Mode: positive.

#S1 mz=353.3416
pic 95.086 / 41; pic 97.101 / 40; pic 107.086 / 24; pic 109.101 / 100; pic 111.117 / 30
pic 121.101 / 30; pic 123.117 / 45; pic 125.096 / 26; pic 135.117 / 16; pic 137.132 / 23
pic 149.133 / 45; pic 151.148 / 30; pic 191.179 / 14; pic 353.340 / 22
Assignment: Ion C23H45O2+, likely [M+H]+ of C23H44O2; structure open. tR 35.8 min.
Assigned peaks: 95.086 C7H11+; 97.101 C7H13+; 107.086 C8H11+; 109.101 C8H13+; 111.117 C8H15+; 121.101 C9H13+; 123.117 C9H15+; 125.096 C8H13O+; 135.117 C10H15+; 137.132 C10H17+; 149.133 C11H17+; 151.148 C11H19+; 191.179 C14H23+; 353.340 C23H45O2+ precursor

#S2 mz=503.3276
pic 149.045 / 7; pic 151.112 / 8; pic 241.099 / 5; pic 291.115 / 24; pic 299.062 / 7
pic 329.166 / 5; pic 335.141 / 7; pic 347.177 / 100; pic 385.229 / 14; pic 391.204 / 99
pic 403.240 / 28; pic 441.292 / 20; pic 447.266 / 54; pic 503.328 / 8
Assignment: Ion C30H48O4P+, likely [M+H]+ of C30H47O4P; structure open. Likely class: Benzene and substituted derivatives. tR 36.5 min.
Chance of each structure for C30H47O4P [M+H]+: bis(2,4-ditert-butylphenyl) 2-hydroxyethyl phosphite, CC(C)(C)c1ccc(OP(OCCO)Oc2ccc(C(C)(C)C)cc2C(C)(C)C)c(C(C)(C)C)c1: 0.42; not listed: 0.58
Assigned peaks: 151.112 C10H15O+; 241.099 C12H18O3P+; 291.115 C16H20O3P+; 335.141 C18H24O4P+; 347.177 C20H28O3P+; 391.204 C22H32O4P+; 403.240 C24H36O3P+; 447.266 C26H40O4P+; 503.328 C30H48O4P+ precursor

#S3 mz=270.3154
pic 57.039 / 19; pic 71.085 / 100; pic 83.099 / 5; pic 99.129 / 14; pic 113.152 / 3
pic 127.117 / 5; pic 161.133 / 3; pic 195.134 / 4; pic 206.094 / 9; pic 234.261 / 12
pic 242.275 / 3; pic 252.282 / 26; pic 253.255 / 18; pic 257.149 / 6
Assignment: The ion is C18H40N+. Likely class: Organonitrogen compounds. tR 35.4 min.
Assigned peaks: 71.085 C5H11+

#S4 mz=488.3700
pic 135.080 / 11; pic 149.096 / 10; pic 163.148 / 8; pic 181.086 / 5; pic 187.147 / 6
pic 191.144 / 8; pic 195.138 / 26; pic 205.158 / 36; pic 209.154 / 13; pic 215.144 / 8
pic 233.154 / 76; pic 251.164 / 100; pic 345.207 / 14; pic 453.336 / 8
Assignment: Ion C30H50NO4+, likely [M+NH4]+ of C30H46O4; structure open. tR 34.6 min.
Assigned peaks: 135.080 C9H11O+; 149.096 C10H13O+; 163.148 C12H19+; 181.086 C10H13O3+; 187.147 C14H19+; 191.144 C13H19O+; 195.138 C12H19O2+; 205.158 C14H21O+; 209.154 C13H21O2+; 215.144 C15H19O+; 233.154 C15H21O2+; 251.164 C15H23O3+; 345.207 C21H29O4+; 453.336 C30H45O3+

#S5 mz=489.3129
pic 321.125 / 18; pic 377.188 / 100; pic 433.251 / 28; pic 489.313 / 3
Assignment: Ion C29H46O4P+, likely [M+H]+ of C29H45O4P; structure open. tR 34.4 min.
Chance of each structure for C29H45O4P [M+H]+: bis(2,4-ditert-butylphenyl) methyl phosphate, COP(=O)(Oc1ccc(C(C)(C)C)cc1C(C)(C)C)Oc1ccc(C(C)(C)C)cc1C(C)(C)C: 0.20; not listed: 0.80
Assigned peaks: 321.125 C17H22O4P+; 377.188 C21H30O4P+; 433.251 C25H38O4P+; 489.313 C29H46O4P+ precursor

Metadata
Organism: Homo sapiens
Instrument: LTQ Orbitrap Velos
Sample metadata: material: primary human airway epithelial cells; treatment: mock infection; extract: MPLEx chloroform/methanol, lipid phase; method: lipidomics, positive mode, LC-MS/MS, LTQ Orbitrap Velos; time: 36 h
Project: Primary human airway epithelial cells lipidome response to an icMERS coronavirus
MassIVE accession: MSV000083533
